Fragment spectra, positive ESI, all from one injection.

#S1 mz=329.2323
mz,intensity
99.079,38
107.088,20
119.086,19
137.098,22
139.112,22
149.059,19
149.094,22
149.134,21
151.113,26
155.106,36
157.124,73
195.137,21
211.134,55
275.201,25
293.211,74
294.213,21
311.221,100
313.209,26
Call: Tentative composition C18H33O5+. Estimated probability 0.80. Retention 4.6 min.
Peak assignments: m/z 99.079 C6H11O+; m/z 119.086 C9H11+; m/z 137.098 C9H13O+; m/z 139.112 C9H15O+; m/z 149.059 C9H9O2+; m/z 149.134 C11H17+; m/z 151.113 C10H15O+; m/z 155.106 C9H15O2+; m/z 157.124 C9H17O2+; m/z 195.137 C12H19O2+; m/z 211.134 C12H19O3+; m/z 275.201 C18H27O2+ (3 H2O lost); m/z 293.211 C18H29O3+ (2 H2O lost); m/z 311.221 C18H31O4+ (H2O lost)

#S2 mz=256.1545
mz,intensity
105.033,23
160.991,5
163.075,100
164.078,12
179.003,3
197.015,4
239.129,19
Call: C13H22NO4+; most likely C13H18O4 as [M+NH4]+. No structure assigned. Class: Benzene and substituted derivatives. Estimated probability 0.98. Retention 4.1 min.
Peak assignments: m/z 105.033 C7H5O+; m/z 163.075 C10H11O2+ (C3H11NO2 lost); m/z 239.129 C13H19O4+ (NH3 lost)
Ranked candidates for C13H18O4 [M+NH4]+: 1-(2-hydroxypropoxy)propan-2-yl benzoate, CC(O)COCC(C)OC(=O)c1ccccc1: 28%; 1-(1-hydroxypropan-2-yloxy)propan-2-yl benzoate, CC(CO)OCC(C)OC(=O)c1ccccc1: 9%; 2-(2-hydroxypropoxy)propyl benzoate, CC(O)COC(C)COC(=O)c1ccccc1: 7%; 2-(1-hydroxypropan-2-yloxy)propyl benzoate, CC(CO)OC(C)COC(=O)c1ccccc1: 3%; none of these: 53%

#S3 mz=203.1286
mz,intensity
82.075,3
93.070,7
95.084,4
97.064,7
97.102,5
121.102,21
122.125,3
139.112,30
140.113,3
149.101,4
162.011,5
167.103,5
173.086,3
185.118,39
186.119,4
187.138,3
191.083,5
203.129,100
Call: C10H19O4+; most likely C10H18O4 as [M+H]+. No structure assigned. Class: Fatty Acyls. Estimated probability 0.95. Retention 3.6 min.
Peak assignments: m/z 93.070 C7H9+; m/z 97.064 C6H9O+; m/z 97.102 C7H13+; m/z 121.102 C9H13+ (CH6O4 lost); m/z 139.112 C9H15O+ (CH2O2 + H2O lost); m/z 185.118 C10H17O3+ (H2O lost); m/z 203.129 C10H19O4+ precursor
Ranked candidates for C10H18O4 [M+H]+: Sebacic acid, O=C(O)CCCCCCCCC(=O)O: 48%; none of these: 52%

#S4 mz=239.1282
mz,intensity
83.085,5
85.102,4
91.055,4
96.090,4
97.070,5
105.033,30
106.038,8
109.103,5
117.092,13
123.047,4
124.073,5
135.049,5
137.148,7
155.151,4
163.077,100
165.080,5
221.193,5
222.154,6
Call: C13H19O4+; most likely C13H18O4 as [M+H]+. No structure assigned. Class: Benzene and substituted derivatives. Estimated probability 0.93. Retention 5.9 min.
Peak assignments: m/z 83.085 C6H11+; m/z 85.102 C6H13+; m/z 91.055 C7H7+; m/z 105.033 C7H5O+; m/z 117.092 C6H13O2+; m/z 163.077 C10H11O2+ (C3H8O2 lost)
Ranked candidates for C13H18O4 [M+H]+: 1-(2-hydroxypropoxy)propan-2-yl benzoate, CC(O)COCC(C)OC(=O)c1ccccc1: 37%; 1-(1-hydroxypropan-2-yloxy)propan-2-yl benzoate, CC(CO)OCC(C)OC(=O)c1ccccc1: 9%; none of these: 54%

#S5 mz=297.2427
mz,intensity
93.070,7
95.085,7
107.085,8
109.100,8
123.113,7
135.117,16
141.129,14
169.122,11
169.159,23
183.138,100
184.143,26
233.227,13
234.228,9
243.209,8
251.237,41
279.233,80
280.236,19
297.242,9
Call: Ion formula C18H33O3+; adduct and structure open. Estimated probability 1.00. Retention 6.5 min.
Peak assignments: m/z 93.070 C7H9+; m/z 95.085 C7H11+; m/z 107.085 C8H11+; m/z 109.100 C8H13+; m/z 135.117 C10H15+; m/z 169.122 C10H17O2+; m/z 169.159 C11H21O+; m/z 183.138 C11H19O2+; m/z 233.227 C17H29+ (CH2O2 + H2O lost); m/z 243.209 C18H27+ (3 H2O lost); m/z 251.237 C17H31O+ (CH2O2 lost); m/z 279.233 C18H31O2+ (H2O lost); m/z 297.242 C18H33O3+ precursor

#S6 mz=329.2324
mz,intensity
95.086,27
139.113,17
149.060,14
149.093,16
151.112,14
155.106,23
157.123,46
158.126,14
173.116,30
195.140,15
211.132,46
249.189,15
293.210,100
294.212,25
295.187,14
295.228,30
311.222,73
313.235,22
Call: C18H33O5+; most likely C18H32O5 as [M+H]+. No structure assigned. Estimated probability 0.77. Retention 4.6 min.
Peak assignments: m/z 95.086 C7H11+; m/z 139.113 C9H15O+; m/z 149.060 C9H9O2+; m/z 151.112 C10H15O+; m/z 155.106 C9H15O2+; m/z 157.123 C9H17O2+; m/z 173.116 C9H17O3+; m/z 195.140 C12H19O2+; m/z 211.132 C12H19O3+; m/z 293.210 C18H29O3+ (2 H2O lost); m/z 311.222 C18H31O4+ (H2O lost)

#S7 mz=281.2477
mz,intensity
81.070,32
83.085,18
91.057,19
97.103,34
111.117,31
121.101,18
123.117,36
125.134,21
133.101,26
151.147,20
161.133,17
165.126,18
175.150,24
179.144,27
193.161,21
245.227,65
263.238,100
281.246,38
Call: Ion formula C18H33O2+; adduct and structure open. Class: Fatty Acyls. Estimated probability 1.00. Retention 6.3 min.
Peak assignments: m/z 81.070 C6H9+; m/z 83.085 C6H11+; m/z 97.103 C7H13+; m/z 111.117 C8H15+; m/z 121.101 C9H13+; m/z 123.117 C9H15+; m/z 133.101 C10H13+; m/z 179.144 C12H19O+; m/z 245.227 C18H29+ (2 H2O lost); m/z 263.238 C18H31O+ (H2O lost); m/z 281.246 C18H33O2+ precursor

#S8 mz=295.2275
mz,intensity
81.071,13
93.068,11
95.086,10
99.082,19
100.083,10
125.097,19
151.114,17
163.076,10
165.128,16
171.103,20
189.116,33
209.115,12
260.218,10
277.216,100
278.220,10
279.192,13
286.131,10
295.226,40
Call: Ion formula C18H31O3+; adduct and structure open. Estimated probability 0.99. Retention 4.3 min.
Peak assignments: m/z 81.071 C6H9+; m/z 93.068 C7H9+; m/z 95.086 C7H11+; m/z 99.082 C6H11O+; m/z 125.097 C8H13O+; m/z 165.128 C11H17O+; m/z 171.103 C9H15O3+; m/z 277.216 C18H29O2+ (H2O lost); m/z 295.226 C18H31O3+ precursor

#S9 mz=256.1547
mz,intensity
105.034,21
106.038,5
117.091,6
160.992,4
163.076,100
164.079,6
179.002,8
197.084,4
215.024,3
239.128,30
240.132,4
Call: C13H22NO4+; most likely C13H18O4 as [M+NH4]+. No structure assigned. Class: Benzene and substituted derivatives. Estimated probability 0.96. Retention 4.2 min.
Peak assignments: m/z 105.034 C7H5O+; m/z 117.091 C6H13O2+; m/z 163.076 C10H11O2+ (C3H11NO2 lost); m/z 239.128 C13H19O4+ (NH3 lost)
Ranked candidates for C13H18O4 [M+NH4]+: 1-(2-hydroxypropoxy)propan-2-yl benzoate, CC(O)COCC(C)OC(=O)c1ccccc1: 28%; 1-(1-hydroxypropan-2-yloxy)propan-2-yl benzoate, CC(CO)OCC(C)OC(=O)c1ccccc1: 9%; 2-(2-hydroxypropoxy)propyl benzoate, CC(O)COC(C)COC(=O)c1ccccc1: 7%; 2-(1-hydroxypropan-2-yloxy)propyl benzoate, CC(CO)OC(C)COC(=O)c1ccccc1: 3%; none of these: 53%

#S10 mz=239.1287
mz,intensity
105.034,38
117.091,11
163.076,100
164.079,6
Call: C13H19O4+; most likely C13H18O4 as [M+H]+. No structure assigned. Class: Benzene and substituted derivatives. Estimated probability 0.97. Retention 4.4 min.
Peak assignments: m/z 105.034 C7H5O+; m/z 117.091 C6H13O2+; m/z 163.076 C10H11O2+ (C3H8O2 lost)
Ranked candidates for C13H18O4 [M+H]+: 1-(2-hydroxypropoxy)propan-2-yl benzoate, CC(O)COCC(C)OC(=O)c1ccccc1: 30%; 3-(3-hydroxypropoxy)propyl benzoate, O=C(OCCCOCCCO)c1ccccc1: 12%; 2-(2-hydroxypropoxy)propyl benzoate, CC(O)COC(C)COC(=O)c1ccccc1: 6%; 1-(1-hydroxypropan-2-yloxy)propan-2-yl benzoate, CC(CO)OCC(C)OC(=O)c1ccccc1: 6%; 2-(1-hydroxypropan-2-yloxy)propyl benzoate, CC(CO)OC(C)COC(=O)c1ccccc1: 3%; none of these: 43%

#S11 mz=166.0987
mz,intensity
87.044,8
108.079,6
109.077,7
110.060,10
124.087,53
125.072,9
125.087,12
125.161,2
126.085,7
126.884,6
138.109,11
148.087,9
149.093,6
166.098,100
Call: C8H12N3O+; most likely C8H11N3O as [M+H]+. No structure assigned. Class: Organonitrogen compounds. Estimated probability 0.92. Retention 8.6 min.
Peak assignments: m/z 109.077 C6H9N2+ (C2H3NO lost); m/z 110.060 C6H8NO+ (C2H4N2 lost); m/z 124.087 C6H10N3+ (C2H2O lost); m/z 125.072 C6H9N2O+ (C2H3N lost); m/z 148.087 C8H10N3+ (H2O lost); m/z 166.098 C8H12N3O+ precursor
Ranked candidates for C8H11N3O [M+H]+: N-(4,6-dimethylpyrimidin-2-yl)acetamide, CC(=O)Nc1nc(C)cc(C)n1: 5%; N-(2,5-dimethylpyrimidin-4-yl)acetamide, CC(=O)Nc1nc(C)ncc1C (in silico): 5%; none of these: 90%

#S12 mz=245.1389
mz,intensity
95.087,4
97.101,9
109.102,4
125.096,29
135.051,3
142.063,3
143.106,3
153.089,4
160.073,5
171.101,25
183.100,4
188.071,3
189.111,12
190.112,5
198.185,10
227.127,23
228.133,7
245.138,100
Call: Tentative composition C12H21O5+. Estimated probability 0.58. Retention 3.1 min.
Peak assignments: m/z 95.087 C7H11+; m/z 97.101 C7H13+; m/z 109.102 C8H13+; m/z 125.096 C8H13O+; m/z 143.106 C8H15O2+; m/z 171.101 C9H15O3+ (C3H6O2 lost); m/z 189.111 C9H17O4+ (C3H4O lost); m/z 227.127 C12H19O4+ (H2O lost); m/z 245.138 C12H21O5+ precursor

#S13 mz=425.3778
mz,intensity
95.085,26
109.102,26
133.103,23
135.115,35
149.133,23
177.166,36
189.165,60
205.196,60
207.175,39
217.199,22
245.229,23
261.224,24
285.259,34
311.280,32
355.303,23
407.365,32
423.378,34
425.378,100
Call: Ion formula C30H49O+; adduct and structure open. Estimated probability 0.98. Retention 8.4 min.
Peak assignments: m/z 95.085 C7H11+; m/z 109.102 C8H13+; m/z 133.103 C10H13+; m/z 149.133 C11H17+; m/z 189.165 C14H21+; m/z 205.196 C15H25+; m/z 207.175 C14H23O+; m/z 245.229 C18H29+; m/z 285.259 C21H33+; m/z 355.303 C25H39O+ (C5H10 lost); m/z 407.365 C30H47+ (H2O lost); m/z 425.378 C30H49O+ precursor
Ranked candidates for C30H48O [M+H]+: CC1(C)CCC2(C)CCC3(C)C(=CC=C4C5(C)CCC(O)C(C)(C)C5CCC43C)C2C1: 6%; Urs-12-en-3-one, CC1CCC2(C)CCC3(C)C(=CCC4C5(C)CCC(=O)C(C)(C)C5CCC43C)C2C1C: 5%; none of these: 89%

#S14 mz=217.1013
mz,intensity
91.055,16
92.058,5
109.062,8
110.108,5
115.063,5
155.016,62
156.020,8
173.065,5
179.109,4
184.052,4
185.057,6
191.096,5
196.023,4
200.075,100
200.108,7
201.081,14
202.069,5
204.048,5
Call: C9H17N2O2S+; most likely C9H13NO2S as [M+NH4]+. No structure assigned. Class: Benzene and substituted derivatives. Estimated probability 0.93. Retention 3.9 min.
Peak assignments: m/z 91.055 C7H7+; m/z 200.075 C9H14NO2S+ (NH3 lost)
Ranked candidates for C9H13NO2S [M+NH4]+: N1,N1,4-trimethylbenzene-1-sulfonamide, Cc1ccc(S(=O)(=O)N(C)C)cc1: 10%; Ethyl tosylamide, CCNS(=O)(=O)c1ccc(C)cc1: 4%; none of these: 86%

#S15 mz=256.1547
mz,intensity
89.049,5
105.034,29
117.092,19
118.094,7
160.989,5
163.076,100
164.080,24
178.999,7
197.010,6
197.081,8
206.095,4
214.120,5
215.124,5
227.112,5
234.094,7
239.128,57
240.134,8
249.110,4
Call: C13H22NO4+; most likely C13H18O4 as [M+NH4]+. No structure assigned. Class: Benzene and substituted derivatives. Estimated probability 0.94. Retention 4.3 min.
Peak assignments: m/z 105.034 C7H5O+; m/z 117.092 C6H13O2+; m/z 163.076 C10H11O2+ (C3H11NO2 lost); m/z 197.081 C10H13O4+ (C3H9N lost); m/z 239.128 C13H19O4+ (NH3 lost)
Ranked candidates for C13H18O4 [M+NH4]+: 1-(2-hydroxypropoxy)propan-2-yl benzoate, CC(O)COCC(C)OC(=O)c1ccccc1: 28%; 1-(1-hydroxypropan-2-yloxy)propan-2-yl benzoate, CC(CO)OCC(C)OC(=O)c1ccccc1: 9%; 2-(2-hydroxypropoxy)propyl benzoate, CC(O)COC(C)COC(=O)c1ccccc1: 7%; 2-(1-hydroxypropan-2-yloxy)propyl benzoate, CC(CO)OC(C)COC(=O)c1ccccc1: 3%; none of these: 53%

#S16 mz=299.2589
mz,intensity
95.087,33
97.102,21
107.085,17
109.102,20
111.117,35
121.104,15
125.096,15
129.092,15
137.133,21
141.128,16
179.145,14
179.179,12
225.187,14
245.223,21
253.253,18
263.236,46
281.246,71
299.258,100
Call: Ion formula C18H35O3+; adduct and structure open. Estimated probability 1.00. Retention 5.7 min.
Peak assignments: m/z 95.087 C7H11+; m/z 97.102 C7H13+; m/z 107.085 C8H11+; m/z 109.102 C8H13+; m/z 111.117 C8H15+; m/z 125.096 C8H13O+; m/z 129.092 C7H13O2+; m/z 137.133 C10H17+; m/z 141.128 C9H17O+; m/z 179.179 C13H23+; m/z 225.187 C14H25O2+ (C4H10O lost); m/z 253.253 C17H33O+ (CH2O2 lost); m/z 263.236 C18H31O+ (2 H2O lost); m/z 281.246 C18H33O2+ (H2O lost); m/z 299.258 C18H35O3+ precursor

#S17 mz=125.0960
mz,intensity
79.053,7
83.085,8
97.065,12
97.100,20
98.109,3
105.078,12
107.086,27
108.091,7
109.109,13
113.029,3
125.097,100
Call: Ion formula C8H13O+; adduct and structure open. Estimated probability 0.94. Retention 2.8 min.
Peak assignments: m/z 83.085 C6H11+ (C2H2O lost); m/z 97.065 C6H9O+ (C2H4 lost); m/z 97.100 C7H13+ (CO lost); m/z 107.086 C8H11+ (H2O lost); m/z 125.097 C8H13O+ precursor

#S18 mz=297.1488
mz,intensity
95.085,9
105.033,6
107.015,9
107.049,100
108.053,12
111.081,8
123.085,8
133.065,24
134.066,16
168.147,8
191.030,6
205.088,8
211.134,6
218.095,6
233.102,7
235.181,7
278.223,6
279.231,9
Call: Ion formula C19H21O3+; adduct and structure open. Estimated probability 0.99. Retention 4.5 min.
Peak assignments: m/z 95.085 C7H11+; m/z 105.033 C7H5O+; m/z 107.049 C7H7O+; m/z 111.081 C7H11O+; m/z 133.065 C9H9O+

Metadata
Organism: Homo sapiens
Acquired on: maXis (Bruker Daltonics maXis series)
Preparation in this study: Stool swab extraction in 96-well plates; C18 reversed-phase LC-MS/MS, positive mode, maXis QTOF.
Sample: material: human stool
Study: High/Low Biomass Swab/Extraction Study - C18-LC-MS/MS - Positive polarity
